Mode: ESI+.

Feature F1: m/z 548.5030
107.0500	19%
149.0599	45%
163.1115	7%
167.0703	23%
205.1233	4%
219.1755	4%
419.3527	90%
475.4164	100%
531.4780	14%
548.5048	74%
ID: The ion is C35H66NO3+. Likely class: Fatty Acyls. Confidence 1.00. Eluted at 488 s.
Peak formulas, by exact mass: 107.0500 C7H7O+ | 149.0599 C9H9O2+ | 163.1115 C11H15O+ | 167.0703 C9H11O3+ | 219.1755 C15H23O+ | 419.3527 C27H47O3+ (C8H19N lost) | 475.4164 C31H55O3+ (C4H11N lost) | 531.4780 C35H63O3+ (NH3 lost) | 548.5048 C35H66NO3+ (precursor)

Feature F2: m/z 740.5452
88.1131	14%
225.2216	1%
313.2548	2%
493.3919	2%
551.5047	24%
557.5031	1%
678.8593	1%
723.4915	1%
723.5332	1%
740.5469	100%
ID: Precursor ion composition C38H79NO10P+; no structure assigned. Eluted at 345 s.
Peak formulas, by exact mass: 88.1131 C5H14N+ | 313.2548 C22H33O+ | 551.5047 C35H67O4+ (C3H12NO6P lost) | 557.5031 C34H70O3P+ (C4H9NO7 lost) | 740.5469 C38H79NO10P+ (precursor)

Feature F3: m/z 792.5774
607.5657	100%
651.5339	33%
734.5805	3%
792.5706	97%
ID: PS 36:0, C42H82NO10P, [M+H]+; phosphatidylserine by its class-specific fragments. Eluted at 415 s.
Peak formulas, by exact mass: 607.5657 C39H75O4+ (C3H8NO6P lost) | 651.5339 C36H76O7P+ (C6H7NO3 lost) | 792.5706 C42H83NO10P+ (precursor)

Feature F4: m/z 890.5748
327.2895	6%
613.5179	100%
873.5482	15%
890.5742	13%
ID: C46H85NO13P+; most likely C46H81O13P as [M+NH4]+. No structure assigned. Likely class: Glycerophospholipids. Confidence 0.99. Eluted at 328 s.
Peak formulas, by exact mass: 327.2895 C20H39O3+ | 873.5482 C46H82O13P+ (NH3 lost) | 890.5742 C46H85NO13P+ (precursor)

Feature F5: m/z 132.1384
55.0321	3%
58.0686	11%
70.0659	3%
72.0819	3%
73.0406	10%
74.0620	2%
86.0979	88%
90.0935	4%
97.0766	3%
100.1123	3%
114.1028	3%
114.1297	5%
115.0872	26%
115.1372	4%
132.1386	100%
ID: C7H18NO+; most likely C7H17NO as [M+H]+. No structure assigned. Likely class: Organonitrogen compounds. Confidence 0.92. Eluted at 63 s.
Peak formulas, by exact mass: 86.0979 C5H12N+ (C2H6O lost) | 132.1386 C7H18NO+ (precursor)

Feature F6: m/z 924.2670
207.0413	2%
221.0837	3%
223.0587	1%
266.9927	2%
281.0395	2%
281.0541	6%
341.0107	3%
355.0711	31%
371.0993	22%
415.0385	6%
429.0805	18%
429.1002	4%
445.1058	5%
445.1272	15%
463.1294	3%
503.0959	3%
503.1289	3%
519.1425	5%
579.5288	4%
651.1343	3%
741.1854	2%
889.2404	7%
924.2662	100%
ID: Unknown. Eluted at 410 s.

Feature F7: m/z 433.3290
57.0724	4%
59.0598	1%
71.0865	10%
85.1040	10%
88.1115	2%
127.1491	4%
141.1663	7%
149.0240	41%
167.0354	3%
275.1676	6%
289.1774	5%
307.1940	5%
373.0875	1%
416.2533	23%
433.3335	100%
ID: C27H45O4+; most likely C27H44O4 as [M+H]+. No structure assigned. Likely class: Benzene and substituted derivatives. Confidence 0.95. Eluted at 301 s.
Peak formulas, by exact mass: 71.0865 C5H11+ | 127.1491 C9H19+ | 149.0240 C8H5O3+ | 167.0354 C8H7O4+ | 289.1774 C18H25O3+ (C9H20O lost) | 307.1940 C18H27O4+ (C9H18 lost) | 433.3335 C27H45O4+ (precursor)
Structure candidates for C27H44O4 [M+H]+, most likely first: 2-O-decyl 1-O-nonyl benzene-1,2-dicarboxylate, CCCCCCCCCCOC(=O)c1ccccc1C(=O)OCCCCCCCCC 0.14 | not listed 0.86

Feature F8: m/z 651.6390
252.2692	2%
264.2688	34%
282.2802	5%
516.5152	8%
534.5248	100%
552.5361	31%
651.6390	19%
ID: Lipid Cer 41:2;O2 (C41H79NO3, [M+NH4]+); chains and positions are not fixed. Confidence 0.91. Eluted at 427 s.
Peak formulas, by exact mass: 264.2688 C18H34N+ | 282.2802 C18H36NO+ | 534.5248 C35H68NO2+ (C6H15NO lost) | 552.5361 C35H70NO3+ (C6H13N lost) | 651.6390 C41H83N2O3+ (precursor)

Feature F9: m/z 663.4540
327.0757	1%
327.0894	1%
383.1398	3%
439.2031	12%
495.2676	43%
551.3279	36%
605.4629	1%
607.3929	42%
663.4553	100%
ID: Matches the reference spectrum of Tris(2,4-di-tert-butylphenyl)phosphate. Formula C42H63O4P, ion [M+H]+, structure CC(C)(C)c1ccc(OP(=O)(Oc2ccc(C(C)(C)C)cc2C(C)(C)C)Oc2ccc(C(C)(C)C)cc2C(C)(C)C)c(C(C)(C)C)c1. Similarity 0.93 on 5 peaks. Eluted at 456 s.
Peak formulas, by exact mass: 383.1398 C22H24O4P+ | 439.2031 C26H32O4P+ | 495.2676 C30H40O4P+ (C12H24 lost) | 551.3279 C34H48O4P+ (C8H16 lost) | 607.3929 C38H56O4P+ (C4H8 lost) | 663.4553 C42H64O4P+ (precursor)

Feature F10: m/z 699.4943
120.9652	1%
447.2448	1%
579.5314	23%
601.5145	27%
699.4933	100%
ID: C37H73NaO8P+; most likely C37H73O8P as [M+Na]+. No structure assigned. Confidence 0.99. Eluted at 415 s.
Peak formulas, by exact mass: 579.5314 C35H72NaO4+ (C2HO4P lost) | 601.5145 C37H70NaO4+ (H3PO4 lost) | 699.4933 C37H73NaO8P+ (precursor)

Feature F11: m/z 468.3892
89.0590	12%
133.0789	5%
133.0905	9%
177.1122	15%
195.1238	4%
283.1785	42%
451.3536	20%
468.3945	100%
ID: The ion is C24H54NO7+. Likely class: Organooxygen compounds. Confidence 1.00. Eluted at 7 s.
Peak formulas, by exact mass: 195.1238 C8H19O5+ | 283.1785 C12H27O7+ (C12H27N lost) | 468.3945 C24H54NO7+ (precursor)

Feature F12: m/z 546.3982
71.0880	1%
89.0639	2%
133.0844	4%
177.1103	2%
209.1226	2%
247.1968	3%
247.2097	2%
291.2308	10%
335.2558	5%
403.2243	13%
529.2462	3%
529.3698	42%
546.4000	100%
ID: C29H56NO8+; most likely C29H52O8 as [M+NH4]+. No structure assigned. Confidence 0.98. Eluted at 87 s.
Peak formulas, by exact mass: 291.2308 C19H31O2+ | 529.3698 C29H53O8+ (NH3 lost) | 546.4000 C29H56NO8+ (precursor)
Structure candidates for C29H52O8 [M+NH4]+, most likely first: CCCCCCC(C)(C)c1ccc(OCCOCCOCCOCCOCCOCCOCCO)cc1 0.31 | CCCCCCCCCc1ccc(OCCOCCOCCOCCOCCOCCOCCO)cc1 0.15 | CCC(C)CCC(CC)c1ccc(OCCOCCOCCOCCOCCOCCOCCO)cc1 0.05 | CC(C)CCCCCCc1ccc(OCCOCCOCCOCCOCCOCCOCCO)cc1 0.04 | not listed 0.45

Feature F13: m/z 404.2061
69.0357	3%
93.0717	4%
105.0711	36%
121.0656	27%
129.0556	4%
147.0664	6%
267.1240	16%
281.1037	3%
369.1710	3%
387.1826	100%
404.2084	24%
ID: C22H30NO6+; most likely C22H26O6 as [M+NH4]+. No structure assigned. Confidence 0.99. Eluted at 38 s.
Peak formulas, by exact mass: 93.0717 C7H9+ | 105.0711 C8H9+ | 121.0656 C8H9O+ | 129.0556 C6H9O3+ | 147.0664 C6H11O4+ | 267.1240 C14H19O5+ (C8H11NO lost) | 387.1826 C22H27O6+ (NH3 lost) | 404.2084 C22H30NO6+ (precursor)
Structure candidates for C22H26O6 [M+NH4]+, most likely first: Cc1ccc(C2OC3COC(c4ccc(C)cc4)OC3C(C(O)CO)O2)cc1 0.47 | Cc1cccc(C2OC3COC(c4cccc(C)c4)OC3C(C(O)CO)O2)c1 0.06 | Cc1ccccc1C1OC2COC(c3ccccc3C)OC2C(C(O)CO)O1 0.05 | Cc1ccc(C2OCC(C3OC(c4ccc(C)cc4)OC3C(O)CO)O2)cc1 0.04 | not listed 0.38

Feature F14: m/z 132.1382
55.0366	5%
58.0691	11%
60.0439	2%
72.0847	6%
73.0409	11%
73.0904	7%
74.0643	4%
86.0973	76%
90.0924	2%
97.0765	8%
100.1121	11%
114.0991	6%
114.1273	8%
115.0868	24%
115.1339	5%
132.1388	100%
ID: C7H18NO+; most likely C7H17NO as [M+H]+. No structure assigned. Likely class: Organonitrogen compounds. Confidence 0.91. Eluted at 7 s.
Peak formulas, by exact mass: 86.0973 C5H12N+ (C2H6O lost) | 100.1121 C6H14N+ (CH4O lost) | 114.1273 C7H16N+ (H2O lost) | 132.1388 C7H18NO+ (precursor)

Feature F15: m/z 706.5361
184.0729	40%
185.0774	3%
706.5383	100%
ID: phosphatidylcholine; PC 30:0; C38H76NO8P; [M+H]+. Sum composition; the individual chains are not resolved. Eluted at 374 s.
Peak formulas, by exact mass: 184.0729 C5H15NO4P+ | 706.5383 C38H77NO8P+ (precursor)

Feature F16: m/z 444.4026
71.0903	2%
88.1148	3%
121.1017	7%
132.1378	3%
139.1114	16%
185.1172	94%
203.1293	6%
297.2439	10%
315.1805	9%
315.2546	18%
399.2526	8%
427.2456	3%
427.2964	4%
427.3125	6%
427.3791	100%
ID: C26H54NO4+; most likely C26H50O4 as [M+NH4]+. No structure assigned. Confidence 0.99. Eluted at 340 s.
Peak formulas, by exact mass: 121.1017 C9H13+ | 139.1114 C9H15O+ | 185.1172 C10H17O3+ | 203.1293 C10H19O4+ | 315.2546 C18H35O4+ (C8H19N lost) | 427.3791 C26H51O4+ (NH3 lost)
Structure candidates for C26H50O4 [M+NH4]+, most likely first: Dioctyl sebacate, CCCCCCCCOC(=O)CCCCCCCCC(=O)OCCCCCCCC 0.30 | bis (2ethylhexyl) sebacate, CCCCC(CC)COC(=O)CCCCCCCCC(=O)OCC(CC)CCCC 0.09 | bis(6-methylheptyl) decanedioate, CC(C)CCCCCOC(=O)CCCCCCCCC(=O)OCCCCCC(C)C 0.07 | not listed 0.54

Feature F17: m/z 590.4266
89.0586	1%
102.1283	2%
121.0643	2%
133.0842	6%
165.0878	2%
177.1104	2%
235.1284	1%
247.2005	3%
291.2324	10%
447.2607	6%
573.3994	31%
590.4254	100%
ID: C31H60NO9+; most likely C31H56O9 as [M+NH4]+. No structure assigned. Likely class: Phenol ethers. Confidence 0.93. Eluted at 82 s.
Peak formulas, by exact mass: 121.0643 C8H9O+ | 291.2324 C19H31O2+ | 447.2607 C22H39O9+ (C9H21N lost) | 573.3994 C31H57O9+ (NH3 lost) | 590.4254 C31H60NO9+ (precursor)
Structure candidates for C31H56O9 [M+NH4]+, most likely first: CCCCCCCCCc1ccc(OCCOCCOCCOCCOCCOCCOCCOCCO)cc1 0.43 | CCCCCCC(C)(C)c1ccc(OCCOCCOCCOCCOCCOCCOCCOCCO)cc1 0.11 | CCCCC(CCCC)c1ccc(OCCOCCOCCOCCOCCOCCOCCOCCO)cc1 0.04 | CCC(C)CCC(CC)c1ccc(OCCOCCOCCOCCOCCOCCOCCOCCO)cc1 0.04 | not listed 0.38

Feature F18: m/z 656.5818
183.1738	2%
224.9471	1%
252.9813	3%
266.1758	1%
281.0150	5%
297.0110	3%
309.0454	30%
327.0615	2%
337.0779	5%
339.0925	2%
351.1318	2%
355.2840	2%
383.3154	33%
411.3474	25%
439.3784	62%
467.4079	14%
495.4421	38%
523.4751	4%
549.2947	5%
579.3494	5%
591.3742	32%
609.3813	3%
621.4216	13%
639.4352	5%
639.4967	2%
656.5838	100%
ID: The ion is C39H78NO6+. Likely class: Glycerolipids. Confidence 0.99. Eluted at 523 s.
Peak formulas, by exact mass: 383.3154 C23H43O4+ | 411.3474 C25H47O4+ | 439.3784 C27H51O4+ | 467.4079 C29H55O4+ (C10H23NO2 lost) | 495.4421 C31H59O4+ (C8H19NO2 lost) | 523.4751 C33H63O4+ (C6H15NO2 lost) | 656.5838 C39H78NO6+ (precursor)

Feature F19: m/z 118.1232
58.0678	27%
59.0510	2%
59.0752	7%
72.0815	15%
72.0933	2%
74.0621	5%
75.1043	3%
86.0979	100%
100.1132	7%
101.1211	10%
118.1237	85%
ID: The ion is C6H16NO+. Confidence 1.00. Eluted at 419 s.
Peak formulas, by exact mass: 72.0815 C4H10N+ (C2H6O lost) | 86.0979 C5H12N+ (CH4O lost) | 100.1132 C6H14N+ (H2O lost) | 118.1237 C6H16NO+ (precursor)

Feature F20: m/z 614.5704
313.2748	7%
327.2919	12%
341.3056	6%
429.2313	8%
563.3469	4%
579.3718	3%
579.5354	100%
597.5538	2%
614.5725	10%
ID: Tentative composition C37H76NO5+. Eluted at 506 s.
Peak formulas, by exact mass: 313.2748 C19H37O3+ | 327.2919 C20H39O3+ | 341.3056 C21H41O3+ | 579.5354 C37H71O4+ (H2O + NH3 lost) | 614.5725 C37H76NO5+ (precursor)

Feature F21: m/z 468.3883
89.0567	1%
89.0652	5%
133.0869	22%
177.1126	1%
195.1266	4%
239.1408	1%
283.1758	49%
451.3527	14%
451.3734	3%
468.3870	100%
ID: C24H54NO7+; most likely C24H50O7 as [M+NH4]+. No structure assigned. Likely class: Organooxygen compounds. Confidence 0.92. Eluted at 394 s.
Peak formulas, by exact mass: 283.1758 C12H27O7+ (C12H27N lost) | 468.3870 C24H54NO7+ (precursor)
Structure candidates for C24H50O7 [M+NH4]+, most likely first: Hexaethylene glycol monododecyl ether, CCCCCCCCCCCCOCCOCCOCCOCCOCCOCCO 0.26 | CCCCCCCCCCC(C)OCCOCCOCCOCCOCCOCCO (in silico) 0.04 | CCCCCCCC(CCCC)OCCOCCOCCOCCOCCOCCO 0.03 | not listed 0.67

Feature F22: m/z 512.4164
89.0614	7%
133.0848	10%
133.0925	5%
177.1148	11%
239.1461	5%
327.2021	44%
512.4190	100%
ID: The ion is C26H58NO8+. Likely class: Organooxygen compounds. Confidence 0.99. Eluted at 59 s.
Peak formulas, by exact mass: 89.0614 C4H9O2+ | 133.0848 C6H13O3+ | 327.2021 C14H31O8+ (C12H27N lost) | 512.4190 C26H58NO8+ (precursor)

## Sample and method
Sample: material: lipid standards; run type: standard; method: positive mode
Title: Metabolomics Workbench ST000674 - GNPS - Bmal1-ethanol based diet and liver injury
Keywords: Metabolomics Workbench, ST000674, MS analysis
